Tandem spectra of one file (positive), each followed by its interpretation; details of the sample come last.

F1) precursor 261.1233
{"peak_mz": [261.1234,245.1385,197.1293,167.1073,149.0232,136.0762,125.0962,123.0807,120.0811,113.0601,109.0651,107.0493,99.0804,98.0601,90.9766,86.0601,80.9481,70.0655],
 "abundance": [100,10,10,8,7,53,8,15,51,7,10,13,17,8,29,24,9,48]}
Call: Ion formula C14H17N2O3+; adduct and structure open. Class: Carboxylic acids and derivatives. RT 2.9 min.
Assigned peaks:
  261.1234 C14H17N2O3+ (precursor)
  167.1073 C10H15O2+ (C4H2N2O lost)
  149.0232 C8H5O3+
  136.0762 C8H10NO+
  125.0962 C8H13O+
  123.0807 C8H11O+
  120.0811 C8H10N+
  113.0601 C6H9O2+
  109.0651 C7H9O+
  107.0493 C7H7O+
  99.0804 C6H11O+
  98.0601 C5H8NO+
  86.0601 C4H8NO+
  70.0655 C4H8N+

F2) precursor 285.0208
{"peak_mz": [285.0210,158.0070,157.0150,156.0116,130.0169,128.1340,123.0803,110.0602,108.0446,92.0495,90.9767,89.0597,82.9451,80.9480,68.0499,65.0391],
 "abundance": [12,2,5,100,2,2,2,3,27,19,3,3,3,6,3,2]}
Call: Sulfachloropyridazine, C10H9ClN4O2S, [M+H]+, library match (level 2). SMILES Nc1ccc(S(=O)(=O)Nc2ccc(Cl)nn2)cc1 Could also be Sulfaclozine (Nc1ccc(S(=O)(=O)Nc2cncc(Cl)n2)cc1). Belongs to Benzenoids / Benzene and substituted derivatives. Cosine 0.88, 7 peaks. RT 3.0 min.
Assigned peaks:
  285.0210 C10H10ClN4O2S+ (precursor)
  156.0116 C6H6NO2S+
  130.0169 C4H5ClN3+
  110.0602 C6H8NO+
  108.0446 C6H6NO+
  92.0495 C6H6N+
  68.0499 C4H6N+
  65.0391 C5H5+

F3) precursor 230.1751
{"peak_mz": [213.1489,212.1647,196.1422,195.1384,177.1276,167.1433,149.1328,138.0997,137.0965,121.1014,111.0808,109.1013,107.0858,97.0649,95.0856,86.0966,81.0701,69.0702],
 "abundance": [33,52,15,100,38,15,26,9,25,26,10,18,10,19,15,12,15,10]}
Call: Ion formula C12H24NO3+; adduct and structure open. RT 3.7 min.
Assigned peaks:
  213.1489 C12H21O3+ (NH3 lost)
  212.1647 C12H22NO2+ (H2O lost)
  195.1384 C12H19O2+ (H2O + NH3 lost)
  177.1276 C12H17O+ (2 H2O + NH3 lost)
  167.1433 C11H19O+ (CH5NO2 lost)
  149.1328 C11H17+ (CH7NO3 lost)
  137.0965 C9H13O+ (C3H11NO2 lost)
  121.1014 C9H13+
  111.0808 C7H11O+
  109.1013 C8H13+
  107.0858 C8H11+
  97.0649 C6H9O+
  95.0856 C7H11+
  81.0701 C6H9+
  69.0702 C5H9+

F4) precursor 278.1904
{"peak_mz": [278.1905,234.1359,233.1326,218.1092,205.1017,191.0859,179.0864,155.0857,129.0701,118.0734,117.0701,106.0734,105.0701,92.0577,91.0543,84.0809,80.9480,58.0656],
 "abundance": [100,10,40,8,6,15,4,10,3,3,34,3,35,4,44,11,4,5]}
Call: Ion formula C20H24N+; adduct and structure open. Class: Dibenzocycloheptenes. RT 3.7 min.
Assigned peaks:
  278.1905 C20H24N+ (precursor)
  233.1326 C18H17+ (C2H7N lost)
  218.1092 C17H14+•
  205.1017 C16H13+ (C4H11N lost)
  191.0859 C15H11+ (C5H13N lost)
  179.0864 C14H11+ (C6H13N lost)
  155.0857 C12H11+
  129.0701 C10H9+
  117.0701 C9H9+
  105.0701 C8H9+
  91.0543 C7H7+
  84.0809 C5H10N+
  58.0656 C3H8N+

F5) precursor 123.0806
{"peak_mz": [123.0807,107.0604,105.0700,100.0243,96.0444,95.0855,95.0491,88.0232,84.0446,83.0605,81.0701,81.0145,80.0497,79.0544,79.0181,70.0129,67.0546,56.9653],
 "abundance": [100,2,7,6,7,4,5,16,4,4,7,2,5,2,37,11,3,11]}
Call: Likely formula C8H10O ([M+H]+, ion C8H11O+). RT 3.8 min.
Assigned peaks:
  123.0807 C8H11O+ (precursor)
  105.0700 C8H9+ (H2O lost)
  95.0855 C7H11+ (CO lost)
  95.0491 C6H7O+ (C2H4 lost)
  81.0701 C6H9+ (C2H2O lost)
  79.0544 C6H7+ (C2H4O lost)
  79.0181 C5H3O+ (C3H8 lost)
  67.0546 C5H7+ (C3H4O lost)

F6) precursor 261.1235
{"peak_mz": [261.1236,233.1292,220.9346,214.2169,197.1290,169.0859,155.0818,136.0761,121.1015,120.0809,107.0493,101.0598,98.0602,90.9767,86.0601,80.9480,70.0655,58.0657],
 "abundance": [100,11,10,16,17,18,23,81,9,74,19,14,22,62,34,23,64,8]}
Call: Ion formula C14H17N2O3+; adduct and structure open. Class: Carboxylic acids and derivatives. RT 3.8 min.
Assigned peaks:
  261.1236 C14H17N2O3+ (precursor)
  233.1292 C13H17N2O2+ (CO lost)
  169.0859 C9H13O3+ (C5H4N2 lost)
  155.0818 C7H11N2O2+
  136.0761 C8H10NO+
  121.1015 C9H13+
  120.0809 C8H10N+
  107.0493 C7H7O+
  101.0598 C5H9O2+
  98.0602 C5H8NO+
  86.0601 C4H8NO+
  70.0655 C4H8N+
  58.0657 C3H8N+

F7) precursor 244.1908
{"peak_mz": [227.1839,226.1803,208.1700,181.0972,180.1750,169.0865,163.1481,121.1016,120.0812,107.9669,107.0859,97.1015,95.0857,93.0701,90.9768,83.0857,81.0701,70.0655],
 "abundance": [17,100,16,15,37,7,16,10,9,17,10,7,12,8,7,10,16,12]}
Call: Likely formula C13H25NO3 ([M+H]+, ion C13H26NO3+). Class: Fatty Acyls. RT 4.0 min.
Structure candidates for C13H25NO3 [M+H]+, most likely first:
  13-amino-13-oxotridecanoic acid, NC(=O)CCCCCCCCCCCC(=O)O (in silico) (0.13)
  N-Undecanoylglycine, CCCCCCCCCCC(=O)NCC(=O)O (0.05)
  something else (0.82)
Assigned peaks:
  226.1803 C13H24NO2+ (H2O lost)
  208.1700 C13H22NO+ (2 H2O lost)
  180.1750 C12H22N+ (CH2O2 + H2O lost)
  163.1481 C12H19+ (CH7NO3 lost)
  121.1016 C9H13+
  120.0812 C8H10N+
  107.0859 C8H11+
  97.1015 C7H13+
  95.0857 C7H11+
  93.0701 C7H9+
  83.0857 C6H11+
  81.0701 C6H9+
  70.0655 C4H8N+

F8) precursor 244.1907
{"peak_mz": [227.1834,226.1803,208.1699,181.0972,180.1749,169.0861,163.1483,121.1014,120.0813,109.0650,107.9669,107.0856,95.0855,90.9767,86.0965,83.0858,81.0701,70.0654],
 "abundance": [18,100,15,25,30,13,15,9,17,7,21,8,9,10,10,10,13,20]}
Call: Likely formula C13H25NO3 ([M+H]+, ion C13H26NO3+). Class: Fatty Acyls. RT 4.1 min.
Structure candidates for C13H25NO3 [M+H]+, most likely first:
  13-amino-13-oxotridecanoic acid, NC(=O)CCCCCCCCCCCC(=O)O (in silico) (0.13)
  N-Undecanoylglycine, CCCCCCCCCCC(=O)NCC(=O)O (0.05)
  something else (0.82)
Assigned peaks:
  226.1803 C13H24NO2+ (H2O lost)
  208.1699 C13H22NO+ (2 H2O lost)
  180.1749 C12H22N+ (CH2O2 + H2O lost)
  163.1483 C12H19+ (CH7NO3 lost)
  121.1014 C9H13+
  120.0813 C8H10N+
  109.0650 C7H9O+
  107.0856 C8H11+
  95.0855 C7H11+
  86.0965 C5H12N+
  83.0858 C6H11+
  81.0701 C6H9+
  70.0654 C4H8N+

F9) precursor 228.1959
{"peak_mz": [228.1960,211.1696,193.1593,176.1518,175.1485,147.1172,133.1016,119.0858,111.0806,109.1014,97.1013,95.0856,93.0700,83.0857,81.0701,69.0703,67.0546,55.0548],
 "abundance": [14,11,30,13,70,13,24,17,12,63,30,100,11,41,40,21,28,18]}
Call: Ion formula C13H26NO2+; adduct and structure open. Class: Fatty Acyls. RT 4.2 min.
Assigned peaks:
  228.1960 C13H26NO2+ (precursor)
  211.1696 C13H23O2+ (NH3 lost)
  193.1593 C13H21O+ (H2O + NH3 lost)
  175.1485 C13H19+ (2 H2O + NH3 lost)
  147.1172 C11H15+ (C2H11NO2 lost)
  133.1016 C10H13+ (C3H13NO2 lost)
  119.0858 C9H11+
  111.0806 C7H11O+
  109.1014 C8H13+
  97.1013 C7H13+
  95.0856 C7H11+
  93.0700 C7H9+
  83.0857 C6H11+
  81.0701 C6H9+
  69.0703 C5H9+
  67.0546 C5H7+
  55.0548 C4H7+

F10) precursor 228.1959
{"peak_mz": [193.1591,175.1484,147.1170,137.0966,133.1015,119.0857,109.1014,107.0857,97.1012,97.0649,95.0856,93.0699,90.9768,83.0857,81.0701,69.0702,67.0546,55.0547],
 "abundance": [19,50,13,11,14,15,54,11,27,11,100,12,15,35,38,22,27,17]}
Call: Ion formula C13H26NO2+; adduct and structure open. Class: Fatty Acyls. RT 4.4 min.
Assigned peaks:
  193.1591 C13H21O+ (H2O + NH3 lost)
  175.1484 C13H19+ (2 H2O + NH3 lost)
  147.1170 C11H15+ (C2H11NO2 lost)
  133.1015 C10H13+ (C3H13NO2 lost)
  119.0857 C9H11+
  109.1014 C8H13+
  107.0857 C8H11+
  97.1012 C7H13+
  97.0649 C6H9O+
  95.0856 C7H11+
  93.0699 C7H9+
  83.0857 C6H11+
  81.0701 C6H9+
  69.0702 C5H9+
  67.0546 C5H7+
  55.0547 C4H7+

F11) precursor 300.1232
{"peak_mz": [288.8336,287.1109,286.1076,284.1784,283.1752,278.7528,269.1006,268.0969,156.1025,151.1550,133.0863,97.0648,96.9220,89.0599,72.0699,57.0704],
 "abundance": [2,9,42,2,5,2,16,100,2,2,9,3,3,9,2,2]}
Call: Likely formula C17H17NO4 ([M+H]+, ion C17H18NO4+). RT 4.5 min.
Structure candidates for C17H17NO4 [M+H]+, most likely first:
  COC(=O)c1cc2cc3c4c(c2oc1=O)CCCN4CCC3 (in silico) (0.20)
  something else (0.80)
Assigned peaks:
  286.1076 C16H16NO4+ (CH2 lost)
  268.0969 C16H14NO3+ (CH4O lost)

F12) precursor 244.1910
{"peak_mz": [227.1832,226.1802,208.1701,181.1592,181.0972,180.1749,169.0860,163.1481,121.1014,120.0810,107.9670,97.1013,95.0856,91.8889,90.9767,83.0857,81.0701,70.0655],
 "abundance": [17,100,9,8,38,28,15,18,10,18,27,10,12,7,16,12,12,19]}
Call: Likely formula C13H25NO3 ([M+H]+, ion C13H26NO3+). Class: Fatty Acyls. RT 4.5 min.
Structure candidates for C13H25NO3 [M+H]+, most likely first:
  13-amino-13-oxotridecanoic acid, NC(=O)CCCCCCCCCCCC(=O)O (in silico) (0.13)
  N-Undecanoylglycine, CCCCCCCCCCC(=O)NCC(=O)O (0.05)
  something else (0.82)
Assigned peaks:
  226.1802 C13H24NO2+ (H2O lost)
  208.1701 C13H22NO+ (2 H2O lost)
  181.1592 C12H21O+ (CH5NO2 lost)
  180.1749 C12H22N+ (CH2O2 + H2O lost)
  163.1481 C12H19+ (CH7NO3 lost)
  121.1014 C9H13+
  120.0810 C8H10N+
  97.1013 C7H13+
  95.0856 C7H11+
  83.0857 C6H11+
  81.0701 C6H9+
  70.0655 C4H8N+

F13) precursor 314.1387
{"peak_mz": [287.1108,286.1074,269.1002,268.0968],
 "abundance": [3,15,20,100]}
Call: C18H19NO4, seen as [M+H]+; assigned to Coumarin 314, CCOC(=O)c1cc2cc3c4c(c2oc1=O)CCCN4CCC3. Class: Coumarins and derivatives. RT 4.6 min.
Structure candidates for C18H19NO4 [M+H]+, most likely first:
  Coumarin 314, CCOC(=O)c1cc2cc3c4c(c2oc1=O)CCCN4CCC3 (0.93)
  something else (0.07)
Assigned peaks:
  286.1074 C16H16NO4+ (C2H4 lost)
  268.0968 C16H14NO3+ (C2H6O lost)

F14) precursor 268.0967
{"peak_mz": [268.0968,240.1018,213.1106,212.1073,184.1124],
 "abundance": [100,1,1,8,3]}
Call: Ion formula C16H14NO3+; adduct and structure open. Class: Coumarins and derivatives. RT 4.6 min.
Structure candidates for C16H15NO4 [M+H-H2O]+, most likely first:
  Coumarin 343, O=C(O)c1cc2cc3c4c(c2oc1=O)CCCN4CCC3 (0.30)
  something else (0.70)
Assigned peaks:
  268.0968 C16H14NO3+ (precursor)
  240.1018 C15H14NO2+ (CO lost)
  212.1073 C14H14NO+ (C2O2 lost)
  184.1124 C13H14N+ (C3O3 lost)

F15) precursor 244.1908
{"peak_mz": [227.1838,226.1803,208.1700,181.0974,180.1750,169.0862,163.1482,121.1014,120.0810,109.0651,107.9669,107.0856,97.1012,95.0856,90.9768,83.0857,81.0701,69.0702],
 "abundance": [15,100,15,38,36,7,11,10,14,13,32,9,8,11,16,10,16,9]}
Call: Likely formula C13H25NO3 ([M+H]+, ion C13H26NO3+). Class: Fatty Acyls. RT 4.7 min.
Structure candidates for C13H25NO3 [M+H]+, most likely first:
  13-amino-13-oxotridecanoic acid, NC(=O)CCCCCCCCCCCC(=O)O (in silico) (0.13)
  N-Undecanoylglycine, CCCCCCCCCCC(=O)NCC(=O)O (0.05)
  something else (0.82)
Assigned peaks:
  226.1803 C13H24NO2+ (H2O lost)
  208.1700 C13H22NO+ (2 H2O lost)
  180.1750 C12H22N+ (CH2O2 + H2O lost)
  163.1482 C12H19+ (CH7NO3 lost)
  121.1014 C9H13+
  120.0810 C8H10N+
  109.0651 C7H9O+
  107.0856 C8H11+
  97.1012 C7H13+
  95.0856 C7H11+
  83.0857 C6H11+
  81.0701 C6H9+
  69.0702 C5H9+

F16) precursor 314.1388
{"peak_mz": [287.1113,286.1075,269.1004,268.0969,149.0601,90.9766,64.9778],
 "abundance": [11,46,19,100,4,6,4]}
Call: C18H19NO4, seen as [M+H]+; assigned to Coumarin 314, CCOC(=O)c1cc2cc3c4c(c2oc1=O)CCCN4CCC3. Class: Coumarins and derivatives. RT 5.0 min.
Structure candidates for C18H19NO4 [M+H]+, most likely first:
  Coumarin 314, CCOC(=O)c1cc2cc3c4c(c2oc1=O)CCCN4CCC3 (0.95)
  something else (0.05)
Assigned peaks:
  286.1075 C16H16NO4+ (C2H4 lost)
  268.0969 C16H14NO3+ (C2H6O lost)
  149.0601 C9H9O2+

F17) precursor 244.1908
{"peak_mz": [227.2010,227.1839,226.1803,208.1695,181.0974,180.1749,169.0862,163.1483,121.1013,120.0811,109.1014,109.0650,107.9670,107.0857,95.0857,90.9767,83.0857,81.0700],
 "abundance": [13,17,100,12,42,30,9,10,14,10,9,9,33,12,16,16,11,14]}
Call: Likely formula C13H25NO3 ([M+H]+, ion C13H26NO3+). Class: Fatty Acyls. RT 5.1 min.
Structure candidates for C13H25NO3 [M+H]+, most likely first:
  13-amino-13-oxotridecanoic acid, NC(=O)CCCCCCCCCCCC(=O)O (in silico) (0.13)
  N-Undecanoylglycine, CCCCCCCCCCC(=O)NCC(=O)O (0.05)
  something else (0.82)
Assigned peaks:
  226.1803 C13H24NO2+ (H2O lost)
  208.1695 C13H22NO+ (2 H2O lost)
  180.1749 C12H22N+ (CH2O2 + H2O lost)
  163.1483 C12H19+ (CH7NO3 lost)
  121.1013 C9H13+
  120.0811 C8H10N+
  109.1014 C8H13+
  109.0650 C7H9O+
  107.0857 C8H11+
  95.0857 C7H11+
  83.0857 C6H11+
  81.0700 C6H9+

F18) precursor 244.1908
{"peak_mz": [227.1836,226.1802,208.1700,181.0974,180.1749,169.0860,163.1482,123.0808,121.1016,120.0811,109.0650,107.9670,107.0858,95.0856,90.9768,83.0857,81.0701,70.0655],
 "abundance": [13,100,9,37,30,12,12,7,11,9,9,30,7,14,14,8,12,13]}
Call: Likely formula C13H25NO3 ([M+H]+, ion C13H26NO3+). Class: Fatty Acyls. RT 5.2 min.
Structure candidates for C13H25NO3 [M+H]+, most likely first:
  13-amino-13-oxotridecanoic acid, NC(=O)CCCCCCCCCCCC(=O)O (in silico) (0.13)
  N-Undecanoylglycine, CCCCCCCCCCC(=O)NCC(=O)O (0.05)
  something else (0.82)
Assigned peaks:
  226.1802 C13H24NO2+ (H2O lost)
  208.1700 C13H22NO+ (2 H2O lost)
  180.1749 C12H22N+ (CH2O2 + H2O lost)
  163.1482 C12H19+ (CH7NO3 lost)
  123.0808 C8H11O+
  121.1016 C9H13+
  120.0811 C8H10N+
  109.0650 C7H9O+
  107.0858 C8H11+
  95.0856 C7H11+
  83.0857 C6H11+
  81.0701 C6H9+
  70.0655 C4H8N+

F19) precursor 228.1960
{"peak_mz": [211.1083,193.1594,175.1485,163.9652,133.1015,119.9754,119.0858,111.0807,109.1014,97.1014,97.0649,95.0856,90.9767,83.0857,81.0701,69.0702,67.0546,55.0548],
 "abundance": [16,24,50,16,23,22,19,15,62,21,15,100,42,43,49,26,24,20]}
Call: Ion formula C13H26NO2+; adduct and structure open. RT 5.4 min.
Assigned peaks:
  193.1594 C13H21O+ (H2O + NH3 lost)
  175.1485 C13H19+ (2 H2O + NH3 lost)
  133.1015 C10H13+ (C3H13NO2 lost)
  119.0858 C9H11+
  111.0807 C7H11O+
  109.1014 C8H13+
  97.1014 C7H13+
  97.0649 C6H9O+
  95.0856 C7H11+
  83.0857 C6H11+
  81.0701 C6H9+
  69.0702 C5H9+
  67.0546 C5H7+
  55.0548 C4H7+

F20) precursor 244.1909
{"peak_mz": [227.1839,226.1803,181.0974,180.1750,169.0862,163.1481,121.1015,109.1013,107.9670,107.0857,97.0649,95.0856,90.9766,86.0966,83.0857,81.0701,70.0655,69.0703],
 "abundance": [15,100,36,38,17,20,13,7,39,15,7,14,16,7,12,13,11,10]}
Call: Likely formula C13H25NO3 ([M+H]+, ion C13H26NO3+). Class: Fatty Acyls. RT 5.4 min.
Structure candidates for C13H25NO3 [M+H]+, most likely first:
  13-amino-13-oxotridecanoic acid, NC(=O)CCCCCCCCCCCC(=O)O (in silico) (0.13)
  N-Undecanoylglycine, CCCCCCCCCCC(=O)NCC(=O)O (0.05)
  something else (0.82)
Assigned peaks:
  226.1803 C13H24NO2+ (H2O lost)
  180.1750 C12H22N+ (CH2O2 + H2O lost)
  163.1481 C12H19+ (CH7NO3 lost)
  121.1015 C9H13+
  109.1013 C8H13+
  107.0857 C8H11+
  97.0649 C6H9O+
  95.0856 C7H11+
  86.0966 C5H12N+
  83.0857 C6H11+
  81.0701 C6H9+
  70.0655 C4H8N+
  69.0703 C5H9+

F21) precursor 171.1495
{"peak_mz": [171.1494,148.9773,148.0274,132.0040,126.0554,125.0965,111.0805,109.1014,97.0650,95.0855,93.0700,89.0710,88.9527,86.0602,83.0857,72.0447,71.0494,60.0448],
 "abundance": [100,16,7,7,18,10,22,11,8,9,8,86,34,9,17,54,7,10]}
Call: Likely formula C9H18N2O ([M+H]+, ion C9H19N2O+). RT 5.6 min.
Assigned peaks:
  171.1494 C9H19N2O+ (precursor)
  125.0965 C8H13O+ (CH6N2 lost)
  111.0805 C7H11O+ (C2H8N2 lost)
  109.1014 C8H13+ (CH6N2O lost)
  97.0650 C6H9O+ (C3H10N2 lost)
  95.0855 C7H11+ (C2H8N2O lost)
  93.0700 C7H9+ (C2H10N2O lost)
  89.0710 C3H9N2O+ (C6H10 lost)
  86.0602 C4H8NO+ (C5H11N lost)
  83.0857 C6H11+ (C3H8N2O lost)
  72.0447 C3H6NO+ (C6H13N lost)
  71.0494 C4H7O+
  60.0448 C2H6NO+

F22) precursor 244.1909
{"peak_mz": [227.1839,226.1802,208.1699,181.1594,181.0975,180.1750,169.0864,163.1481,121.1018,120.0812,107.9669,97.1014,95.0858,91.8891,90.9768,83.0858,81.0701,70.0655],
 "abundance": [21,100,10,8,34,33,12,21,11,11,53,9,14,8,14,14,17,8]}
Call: Likely formula C13H25NO3 ([M+H]+, ion C13H26NO3+). Class: Fatty Acyls. RT 5.6 min.
Structure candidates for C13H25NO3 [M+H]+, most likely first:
  13-amino-13-oxotridecanoic acid, NC(=O)CCCCCCCCCCCC(=O)O (in silico) (0.13)
  N-Undecanoylglycine, CCCCCCCCCCC(=O)NCC(=O)O (0.05)
  something else (0.82)
Assigned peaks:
  226.1802 C13H24NO2+ (H2O lost)
  208.1699 C13H22NO+ (2 H2O lost)
  181.1594 C12H21O+ (CH5NO2 lost)
  180.1750 C12H22N+ (CH2O2 + H2O lost)
  163.1481 C12H19+ (CH7NO3 lost)
  121.1018 C9H13+
  120.0812 C8H10N+
  97.1014 C7H13+
  95.0858 C7H11+
  83.0858 C6H11+
  81.0701 C6H9+
  70.0655 C4H8N+

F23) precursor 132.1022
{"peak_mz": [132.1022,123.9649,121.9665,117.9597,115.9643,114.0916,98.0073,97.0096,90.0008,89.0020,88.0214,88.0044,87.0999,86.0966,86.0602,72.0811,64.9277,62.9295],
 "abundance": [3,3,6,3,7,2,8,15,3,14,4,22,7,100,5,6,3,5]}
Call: Ion formula C6H14NO2+; adduct and structure open. Class: Carboxylic acids and derivatives. Possibly formed in the source. RT 5.6 min.
Assigned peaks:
  132.1022 C6H14NO2+ (precursor)
  86.0966 C5H12N+ (CH2O2 lost)
  86.0602 C4H8NO+ (C2H6O lost)
  72.0811 C4H10N+ (C2H4O2 lost)

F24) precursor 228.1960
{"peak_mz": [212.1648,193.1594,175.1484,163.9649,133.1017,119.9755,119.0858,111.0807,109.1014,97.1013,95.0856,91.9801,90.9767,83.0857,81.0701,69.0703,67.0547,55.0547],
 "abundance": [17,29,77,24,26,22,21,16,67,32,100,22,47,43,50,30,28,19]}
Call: Ion formula C13H26NO2+; adduct and structure open. Class: Fatty Acyls. RT 5.6 min.
Assigned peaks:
  212.1648 C12H22NO2+ (CH4 lost)
  193.1594 C13H21O+ (H2O + NH3 lost)
  175.1484 C13H19+ (2 H2O + NH3 lost)
  133.1017 C10H13+ (C3H13NO2 lost)
  119.0858 C9H11+
  111.0807 C7H11O+
  109.1014 C8H13+
  97.1013 C7H13+
  95.0856 C7H11+
  83.0857 C6H11+
  81.0701 C6H9+
  69.0703 C5H9+
  67.0547 C5H7+
  55.0547 C4H7+

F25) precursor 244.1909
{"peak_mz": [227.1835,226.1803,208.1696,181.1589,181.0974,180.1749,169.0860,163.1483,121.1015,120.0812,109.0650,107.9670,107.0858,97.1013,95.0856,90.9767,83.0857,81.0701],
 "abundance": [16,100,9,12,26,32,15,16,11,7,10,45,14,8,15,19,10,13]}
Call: Likely formula C13H25NO3 ([M+H]+, ion C13H26NO3+). Class: Fatty Acyls. RT 5.7 min.
Structure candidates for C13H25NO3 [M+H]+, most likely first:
  13-amino-13-oxotridecanoic acid, NC(=O)CCCCCCCCCCCC(=O)O (in silico) (0.13)
  N-Undecanoylglycine, CCCCCCCCCCC(=O)NCC(=O)O (0.05)
  something else (0.82)
Assigned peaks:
  226.1803 C13H24NO2+ (H2O lost)
  208.1696 C13H22NO+ (2 H2O lost)
  181.1589 C12H21O+ (CH5NO2 lost)
  180.1749 C12H22N+ (CH2O2 + H2O lost)
  163.1483 C12H19+ (CH7NO3 lost)
  121.1015 C9H13+
  120.0812 C8H10N+
  109.0650 C7H9O+
  107.0858 C8H11+
  97.1013 C7H13+
  95.0856 C7H11+
  83.0857 C6H11+
  81.0701 C6H9+

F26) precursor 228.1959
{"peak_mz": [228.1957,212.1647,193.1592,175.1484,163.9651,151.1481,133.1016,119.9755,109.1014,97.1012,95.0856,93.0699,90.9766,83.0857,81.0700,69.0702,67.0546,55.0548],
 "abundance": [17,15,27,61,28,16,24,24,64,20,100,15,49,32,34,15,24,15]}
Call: Ion formula C13H26NO2+; adduct and structure open. RT 5.8 min.
Assigned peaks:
  228.1957 C13H26NO2+ (precursor)
  212.1647 C12H22NO2+ (CH4 lost)
  193.1592 C13H21O+ (H2O + NH3 lost)
  175.1484 C13H19+ (2 H2O + NH3 lost)
  151.1481 C11H19+ (C2H7NO2 lost)
  133.1016 C10H13+ (C3H13NO2 lost)
  109.1014 C8H13+
  97.1012 C7H13+
  95.0856 C7H11+
  93.0699 C7H9+
  83.0857 C6H11+
  81.0700 C6H9+
  69.0702 C5H9+
  67.0546 C5H7+
  55.0548 C4H7+

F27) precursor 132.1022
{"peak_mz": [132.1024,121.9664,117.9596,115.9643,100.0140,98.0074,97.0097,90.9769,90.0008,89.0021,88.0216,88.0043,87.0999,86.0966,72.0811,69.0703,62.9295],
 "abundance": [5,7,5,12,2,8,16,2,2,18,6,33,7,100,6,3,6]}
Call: Likely formula C6H13NO2 ([M+H]+, ion C6H14NO2+). Class: Carboxylic acids and derivatives. RT 5.8 min.
Structure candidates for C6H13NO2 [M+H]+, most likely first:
  Leucine, CC(C)CC(N)C(=O)O (0.13)
  Isoleucine, CCC(C)C(N)C(=O)O (0.06)
  Norleucine, CCCCC(N)C(=O)O (0.04)
  something else (0.77)
Assigned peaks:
  132.1024 C6H14NO2+ (precursor)
  86.0966 C5H12N+ (CH2O2 lost)
  72.0811 C4H10N+ (C2H4O2 lost)

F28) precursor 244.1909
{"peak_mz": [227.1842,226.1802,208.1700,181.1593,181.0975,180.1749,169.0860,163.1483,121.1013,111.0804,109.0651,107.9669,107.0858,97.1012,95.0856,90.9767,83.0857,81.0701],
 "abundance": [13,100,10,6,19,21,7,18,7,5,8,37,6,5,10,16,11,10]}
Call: Likely formula C13H25NO3 ([M+H]+, ion C13H26NO3+). Class: Fatty Acyls. RT 5.9 min.
Structure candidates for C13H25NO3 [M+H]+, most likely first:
  13-amino-13-oxotridecanoic acid, NC(=O)CCCCCCCCCCCC(=O)O (in silico) (0.13)
  N-Undecanoylglycine, CCCCCCCCCCC(=O)NCC(=O)O (0.05)
  something else (0.82)
Assigned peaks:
  226.1802 C13H24NO2+ (H2O lost)
  208.1700 C13H22NO+ (2 H2O lost)
  181.1593 C12H21O+ (CH5NO2 lost)
  180.1749 C12H22N+ (CH2O2 + H2O lost)
  163.1483 C12H19+ (CH7NO3 lost)
  121.1013 C9H13+
  111.0804 C7H11O+
  109.0651 C7H9O+
  107.0858 C8H11+
  97.1012 C7H13+
  95.0856 C7H11+
  83.0857 C6H11+
  81.0701 C6H9+

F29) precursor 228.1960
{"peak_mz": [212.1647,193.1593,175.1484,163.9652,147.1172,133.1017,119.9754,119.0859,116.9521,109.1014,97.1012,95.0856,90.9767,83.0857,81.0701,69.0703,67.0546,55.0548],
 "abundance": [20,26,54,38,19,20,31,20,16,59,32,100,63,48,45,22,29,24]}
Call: Ion formula C13H26NO2+; adduct and structure open. RT 6.0 min.
Assigned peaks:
  212.1647 C12H22NO2+ (CH4 lost)
  193.1593 C13H21O+ (H2O + NH3 lost)
  175.1484 C13H19+ (2 H2O + NH3 lost)
  147.1172 C11H15+ (C2H11NO2 lost)
  133.1017 C10H13+ (C3H13NO2 lost)
  119.0859 C9H11+
  109.1014 C8H13+
  97.1012 C7H13+
  95.0856 C7H11+
  83.0857 C6H11+
  81.0701 C6H9+
  69.0703 C5H9+
  67.0546 C5H7+
  55.0548 C4H7+

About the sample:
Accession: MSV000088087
